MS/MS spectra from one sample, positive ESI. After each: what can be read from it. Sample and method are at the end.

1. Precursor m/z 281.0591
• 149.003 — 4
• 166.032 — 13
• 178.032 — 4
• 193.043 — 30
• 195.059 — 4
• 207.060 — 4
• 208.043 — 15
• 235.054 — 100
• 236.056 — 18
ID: C12H13N2O4S+; most likely C12H12N2O4S as [M+H]+. No structure assigned. Estimated probability 0.92. Eluted at 2.9 min.
Peak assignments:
166.032 C8H8NOS+
178.032 C9H8NOS+
193.043 C9H9N2OS+ loss of C3H4O3
208.043 C10H10NO2S+ loss of C2H3NO2
235.054 C11H11N2O2S+ loss of CH2O2

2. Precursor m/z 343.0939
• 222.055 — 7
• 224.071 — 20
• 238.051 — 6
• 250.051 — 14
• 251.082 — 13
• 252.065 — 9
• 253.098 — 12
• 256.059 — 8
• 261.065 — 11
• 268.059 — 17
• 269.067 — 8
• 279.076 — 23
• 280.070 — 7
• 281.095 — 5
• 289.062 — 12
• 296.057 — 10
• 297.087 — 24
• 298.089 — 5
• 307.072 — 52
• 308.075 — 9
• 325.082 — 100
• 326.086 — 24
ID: C17H15N2O6+; most likely C17H14N2O6 as [M+H]+. No structure assigned. Estimated probability 0.97. Eluted at 3.0 min.
Peak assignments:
222.055 C14H8NO2+
251.082 C15H11N2O2+ loss of C2H4O4
252.065 C15H10NO3+ loss of C2H5NO3
256.059 C14H10NO4+ loss of C3H5NO2
261.065 C16H9N2O2+ loss of CH6O4
268.059 C15H10NO4+ loss of C2H5NO2
279.076 C16H11N2O3+ loss of CH2O2 + H2O
297.087 C16H13N2O4+ loss of CH2O2
307.072 C17H11N2O4+ loss of 2 H2O
325.082 C17H13N2O5+ loss of H2O

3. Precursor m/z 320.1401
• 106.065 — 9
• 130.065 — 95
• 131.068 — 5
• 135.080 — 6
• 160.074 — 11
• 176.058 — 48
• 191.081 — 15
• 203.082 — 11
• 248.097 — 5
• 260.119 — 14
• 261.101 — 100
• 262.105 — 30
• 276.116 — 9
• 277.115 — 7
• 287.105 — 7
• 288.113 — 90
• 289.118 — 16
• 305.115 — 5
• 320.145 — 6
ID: C19H18N3O2+; most likely C19H17N3O2 as [M+H]+. No structure assigned. Estimated probability 0.78. Eluted at 4.0 min.
Peak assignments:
106.065 C7H8N+
130.065 C9H8N+
135.080 C9H11O+
176.058 C9H8N2O2+•
191.081 C10H11N2O2+
203.082 C11H11N2O2+
261.101 C17H13N2O+ loss of C2H5NO
288.113 C18H14N3O+ loss of CH4O

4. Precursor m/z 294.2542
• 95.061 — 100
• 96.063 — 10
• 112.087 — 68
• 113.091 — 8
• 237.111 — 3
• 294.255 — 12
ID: C17H32N3O+; most likely C17H31N3O as [M+H]+. No structure assigned. Estimated probability 0.98. Eluted at 5.5 min.
Peak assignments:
95.061 C5H7N2+
112.087 C5H10N3+
294.255 C17H32N3O+ (precursor)

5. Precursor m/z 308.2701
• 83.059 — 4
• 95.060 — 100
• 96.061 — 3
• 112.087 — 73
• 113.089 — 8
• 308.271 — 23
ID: C18H34N3O+; most likely C18H33N3O as [M+H]+. No structure assigned. Estimated probability 1.00. Eluted at 5.8 min.
Peak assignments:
83.059 C4H7N2+
95.060 C5H7N2+
112.087 C5H10N3+
308.271 C18H34N3O+ (precursor)

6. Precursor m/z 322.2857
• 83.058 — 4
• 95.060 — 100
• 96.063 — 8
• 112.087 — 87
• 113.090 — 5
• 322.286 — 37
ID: C19H36N3O+; most likely C19H35N3O as [M+H]+. No structure assigned. Estimated probability 1.00. Eluted at 6.1 min.
Peak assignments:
95.060 C5H7N2+
112.087 C5H10N3+
322.286 C19H36N3O+ (precursor)
Ranked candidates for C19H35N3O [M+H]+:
histamine-C14:0, CCCCCCCCCCCCCC(=O)NCCc1ncc[nH]1, p=0.17
other, p=0.83

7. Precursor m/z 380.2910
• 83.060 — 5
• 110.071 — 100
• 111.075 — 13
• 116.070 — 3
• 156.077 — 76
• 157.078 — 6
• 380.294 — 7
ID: C21H38N3O3+; most likely C21H37N3O3 as [M+H]+. No structure assigned. Class: Carboxylic acids and derivatives. Estimated probability 0.99. Eluted at 6.2 min.
Peak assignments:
83.060 C4H7N2+
110.071 C5H8N3+
156.077 C6H10N3O2+
380.294 C21H38N3O3+ (precursor)
Ranked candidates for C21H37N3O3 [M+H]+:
3-(1H-imidazol-5-yl)-2-(pentadecanoylamino)propanoic acid, CCCCCCCCCCCCCCC(=O)NC(Cc1cnc[nH]1)C(=O)O (in silico), p=0.09
His-C15:0, CCCCCCCCCCCCCCC(=O)NC(Cc1ncc[nH]1)C(=O)O, p=0.05
other, p=0.86

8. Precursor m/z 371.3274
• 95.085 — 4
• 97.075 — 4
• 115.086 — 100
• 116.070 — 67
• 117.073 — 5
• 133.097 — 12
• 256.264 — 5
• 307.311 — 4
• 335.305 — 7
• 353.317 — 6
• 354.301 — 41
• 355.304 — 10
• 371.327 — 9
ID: [M+H]+ of Ornithine-C16:0 (C21H42N2O3); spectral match. CCCCCCCCCCCCCCCC(=O)NC(CCCN)C(=O)O Chain, branch and double-bond positions are not determined. Eluted at 6.4 min.
Peak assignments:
95.085 C7H11+
97.075 C5H9N2+
115.086 C5H11N2O+
116.070 C5H10NO2+
133.097 C5H13N2O2+
307.311 C20H39N2+ loss of CH2O2 + H2O
335.305 C21H39N2O+ loss of 2 H2O
371.327 C21H43N2O3+ (precursor)

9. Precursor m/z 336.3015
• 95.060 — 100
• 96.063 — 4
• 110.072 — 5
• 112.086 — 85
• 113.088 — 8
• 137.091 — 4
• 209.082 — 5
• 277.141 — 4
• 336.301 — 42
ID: C20H38N3O+; most likely C20H37N3O as [M+H]+. No structure assigned. Estimated probability 1.00. Eluted at 6.4 min.
Peak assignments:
95.060 C5H7N2+
110.072 C5H8N3+
112.086 C5H10N3+
336.301 C20H38N3O+ (precursor)

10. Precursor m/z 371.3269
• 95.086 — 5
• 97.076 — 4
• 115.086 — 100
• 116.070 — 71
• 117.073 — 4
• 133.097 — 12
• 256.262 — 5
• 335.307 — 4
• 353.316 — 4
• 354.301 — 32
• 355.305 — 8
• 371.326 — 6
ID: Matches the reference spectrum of Ornithine-C16:0. Formula C21H42N2O3, ion [M+H]+, structure CCCCCCCCCCCCCCCC(=O)NC(CCCN)C(=O)O. Chain isomers are possible. Eluted at 6.4 min.
Peak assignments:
95.086 C7H11+
97.076 C5H9N2+
115.086 C5H11N2O+
116.070 C5H10NO2+
133.097 C5H13N2O2+
256.262 C16H34NO+
371.326 C21H43N2O3+ (precursor)

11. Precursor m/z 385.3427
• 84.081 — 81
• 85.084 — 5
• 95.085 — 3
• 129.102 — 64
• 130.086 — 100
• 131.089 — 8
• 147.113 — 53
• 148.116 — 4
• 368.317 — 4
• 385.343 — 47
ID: [M+H]+, C22H44N2O3, CCCCCCCCCCCCCCCC(=O)NC(CCCCN)C(=O)O, Lys-C16:0 [level 2] The spectrum does not separate it from CCCCCCCCCCCCCCCC(=O)NCCCCC(N)C(=O)O. Eluted at 6.4 min.
Peak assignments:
84.081 C5H10N+
95.085 C7H11+
129.102 C6H13N2O+
130.086 C6H12NO2+
147.113 C6H15N2O2+
385.343 C22H45N2O3+ (precursor)

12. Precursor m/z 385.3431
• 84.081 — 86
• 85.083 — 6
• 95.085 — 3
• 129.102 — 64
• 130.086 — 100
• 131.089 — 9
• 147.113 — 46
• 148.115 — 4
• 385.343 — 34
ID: C22H44N2O3, seen as [M+H]+. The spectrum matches Lys-C16:0, CCCCCCCCCCCCCCCC(=O)NC(CCCCN)C(=O)O (MSI level 2). Ambiguous: CCCCCCCCCCCCCCCC(=O)NCCCCC(N)C(=O)O fits too. Eluted at 6.4 min.
Peak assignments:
84.081 C5H10N+
95.085 C7H11+
129.102 C6H13N2O+
130.086 C6H12NO2+
147.113 C6H15N2O2+
385.343 C22H45N2O3+ (precursor)

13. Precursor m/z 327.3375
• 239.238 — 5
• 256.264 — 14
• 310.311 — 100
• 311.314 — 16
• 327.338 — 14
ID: C20H43N2O+ fits the precursor and fragments; [M+H]+ of C20H42N2O. Structure not assigned. Eluted at 6.6 min.

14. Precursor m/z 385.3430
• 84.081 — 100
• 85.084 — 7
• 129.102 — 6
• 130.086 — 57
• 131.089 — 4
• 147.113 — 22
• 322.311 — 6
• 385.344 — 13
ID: The ion is C22H45N2O3+. Class: Carboxylic acids and derivatives. Possibly formed in the source. Estimated probability 1.00. Eluted at 6.7 min.
Peak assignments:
84.081 C5H10N+
129.102 C6H13N2O+
130.086 C6H12NO2+
147.113 C6H15N2O2+
385.344 C22H45N2O3+ (precursor)

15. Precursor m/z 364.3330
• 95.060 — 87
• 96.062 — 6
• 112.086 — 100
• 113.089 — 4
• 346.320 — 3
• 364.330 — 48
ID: C22H42N3O+; most likely C22H41N3O as [M+H]+. No structure assigned. Estimated probability 0.99. Eluted at 6.9 min.
Peak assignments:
95.060 C5H7N2+
112.086 C5H10N3+
364.330 C22H42N3O+ (precursor)

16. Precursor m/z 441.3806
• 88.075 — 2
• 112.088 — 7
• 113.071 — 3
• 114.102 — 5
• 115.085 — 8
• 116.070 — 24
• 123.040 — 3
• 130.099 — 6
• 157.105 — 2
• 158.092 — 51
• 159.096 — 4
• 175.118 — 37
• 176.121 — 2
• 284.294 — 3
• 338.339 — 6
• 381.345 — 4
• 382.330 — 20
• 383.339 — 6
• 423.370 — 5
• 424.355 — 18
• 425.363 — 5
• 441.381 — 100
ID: C24H48N4O3, [M+H]+, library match (level 2). SMILES C(CCCCCC)CCCCCCCCCCC(=O)NC(CCCN=C(N)N)C(=O)O Chain isomers are possible. Eluted at 7.0 min.
Peak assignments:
112.088 C5H10N3+
113.071 C5H9N2O+
114.102 C5H12N3+
115.085 C5H11N2O+
116.070 C5H10NO2+
158.092 C6H12N3O2+
175.118 C6H15N4O2+
284.294 C18H38NO+
382.330 C23H44NO3+ loss of CH5N3
423.370 C24H47N4O2+ loss of H2O
441.381 C24H49N4O3+ (precursor)

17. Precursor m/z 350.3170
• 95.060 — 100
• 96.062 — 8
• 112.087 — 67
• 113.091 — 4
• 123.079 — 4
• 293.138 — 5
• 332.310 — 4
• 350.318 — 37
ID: C21H40N3O+; most likely C21H39N3O as [M+H]+. No structure assigned. Class: Fatty Acyls. Estimated probability 0.99. Eluted at 7.1 min.
Peak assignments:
95.060 C5H7N2+
112.087 C5H10N3+
350.318 C21H40N3O+ (precursor)

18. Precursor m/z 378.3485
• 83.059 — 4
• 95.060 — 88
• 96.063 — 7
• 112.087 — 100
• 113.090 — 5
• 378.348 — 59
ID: C23H44N3O+; most likely C23H43N3O as [M+H]+. No structure assigned. Class: Fatty Acyls. Estimated probability 0.99. Eluted at 7.2 min.
Peak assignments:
95.060 C5H7N2+
112.087 C5H10N3+
378.348 C23H44N3O+ (precursor)
Ranked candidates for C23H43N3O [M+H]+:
histamine-C18:0, CCCCCCCCCCCCCCCCCC(=O)NCCc1ncc[nH]1, p=0.27
other, p=0.73

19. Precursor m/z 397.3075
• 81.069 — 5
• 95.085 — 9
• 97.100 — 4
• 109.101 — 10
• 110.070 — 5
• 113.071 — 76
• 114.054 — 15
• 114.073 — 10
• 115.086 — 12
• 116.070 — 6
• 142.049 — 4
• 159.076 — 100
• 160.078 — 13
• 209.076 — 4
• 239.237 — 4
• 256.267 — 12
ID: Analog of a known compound (CCCCCCCCCCCCCCCC(=O)NC(CC(N)=O)C(=O)O); mass difference +26.0157, +C2H2. 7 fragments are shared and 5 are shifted. Formula C22H40N2O4, [M+H]+. The link is tentative. Eluted at 7.3 min.
Peak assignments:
81.069 C6H9+
95.085 C7H11+
97.100 C7H13+
109.101 C8H13+
113.071 C5H9N2O+
114.054 C5H8NO2+
142.049 C6H8NO3+
159.076 C6H11N2O3+
239.237 C16H31O+

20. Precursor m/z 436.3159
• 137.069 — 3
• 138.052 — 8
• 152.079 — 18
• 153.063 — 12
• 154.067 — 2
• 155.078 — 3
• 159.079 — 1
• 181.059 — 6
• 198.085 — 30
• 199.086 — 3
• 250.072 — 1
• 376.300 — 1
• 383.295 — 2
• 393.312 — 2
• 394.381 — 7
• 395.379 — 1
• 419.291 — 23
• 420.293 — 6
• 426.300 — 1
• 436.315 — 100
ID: C22H43N3NaO4+; most likely C22H43N3O4 as [M+Na]+. No structure assigned. Estimated probability 0.97. Eluted at 7.3 min.
Peak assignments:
137.069 C5H10N2NaO+
138.052 C5H9NNaO2+
152.079 C5H11N3NaO+
153.063 C5H10N2NaO2+
155.078 C5H12N2NaO2+
181.059 C6H10N2NaO3+
436.315 C22H43N3NaO4+ (precursor)
Ranked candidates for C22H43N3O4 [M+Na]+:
Citrulline-C16:0, CCCCCCCCCCCCCCCC(=O)NC(CCCNC(N)=O)C(=O)O (in silico), p=0.10
other, p=0.90

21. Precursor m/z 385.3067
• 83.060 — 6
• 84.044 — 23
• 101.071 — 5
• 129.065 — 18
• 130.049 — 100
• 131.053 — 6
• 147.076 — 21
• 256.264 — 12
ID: Gln-C16:0, C21H40N2O4, [M+H]+, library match (level 2). SMILES CCCCCCCCCCCCCCCC(=O)NC(CCC(N)=O)C(=O)O Branching and double-bond position are not determined by this spectrum. Eluted at 7.4 min.
Peak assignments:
83.060 C4H7N2+
84.044 C4H6NO+
101.071 C4H9N2O+
129.065 C5H9N2O2+
130.049 C5H8NO3+
147.076 C5H11N2O3+
256.264 C16H34NO+

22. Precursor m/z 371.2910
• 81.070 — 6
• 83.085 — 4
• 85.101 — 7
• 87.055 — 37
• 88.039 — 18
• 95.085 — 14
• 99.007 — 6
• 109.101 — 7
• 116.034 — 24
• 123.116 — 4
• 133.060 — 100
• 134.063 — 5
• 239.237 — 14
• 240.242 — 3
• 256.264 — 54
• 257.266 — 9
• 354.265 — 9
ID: C20H38N2O4, [M+H]+, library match (level 2). SMILES C(CCCCCCCCC)CCCCCC(=O)NC(CC(N)=O)C(=O)O Branching and double-bond position are not determined by this spectrum. Eluted at 7.5 min.
Peak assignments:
81.070 C6H9+
83.085 C6H11+
85.101 C6H13+
87.055 C3H7N2O+
88.039 C3H6NO2+
95.085 C7H11+
99.007 C4H3O3+
109.101 C8H13+
116.034 C4H6NO3+
123.116 C9H15+
133.060 C4H9N2O3+
239.237 C16H31O+
256.264 C16H34NO+

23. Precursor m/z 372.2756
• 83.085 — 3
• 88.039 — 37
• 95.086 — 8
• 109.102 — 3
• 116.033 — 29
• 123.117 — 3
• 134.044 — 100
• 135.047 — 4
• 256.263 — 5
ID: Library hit: CCCCCCCCCCCCCCCC(=O)NC(CC(=O)O)C(=O)O; C20H37NO5; [M+H]+. Branching and double-bond position are not determined by this spectrum. Eluted at 7.6 min.
Peak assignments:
83.085 C6H11+
88.039 C3H6NO2+
95.086 C7H11+
116.033 C4H6NO3+
123.117 C9H15+
134.044 C4H8NO4+
256.263 C16H34NO+

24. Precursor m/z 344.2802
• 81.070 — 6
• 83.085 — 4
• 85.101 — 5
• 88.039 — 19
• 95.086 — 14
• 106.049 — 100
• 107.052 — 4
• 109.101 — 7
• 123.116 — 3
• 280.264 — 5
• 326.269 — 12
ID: Putatively Ser-C16:0 (C19H37NO4, [M+H]+): C(CCCCCCCC)CCCCCCC(=O)NC(CO)C(=O)O Branching and double-bond position are not determined by this spectrum. Eluted at 7.7 min.
Peak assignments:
81.070 C6H9+
83.085 C6H11+
85.101 C6H13+
88.039 C3H6NO2+
95.086 C7H11+
106.049 C3H8NO3+
109.101 C8H13+
123.116 C9H15+
280.264 C18H34NO+ loss of CH2O2 + H2O
326.269 C19H36NO3+ loss of H2O

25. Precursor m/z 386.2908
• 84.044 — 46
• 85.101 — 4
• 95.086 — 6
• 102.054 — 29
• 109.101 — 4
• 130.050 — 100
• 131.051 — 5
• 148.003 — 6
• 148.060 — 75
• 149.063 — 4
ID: C21H39NO5, [M+H]+, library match (level 2). SMILES N(C(=O)CCCCCCCCCCCCCCC)C(CCC(=O)O)C(=O)O Chain, branch and double-bond positions are not determined. Eluted at 7.7 min.
Peak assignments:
84.044 C4H6NO+
85.101 C6H13+
95.086 C7H11+
102.054 C4H8NO2+
109.101 C8H13+
130.050 C5H8NO3+
148.060 C5H10NO4+

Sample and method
Acquired on: maXis
Method: LC-MS/MS positive mode, maXis Q-ToF
Run type: standard
Material: synthetic N-acyl amide mixture from C16:0 fatty acid
Data set: Synthetic mixtures of acyl amides
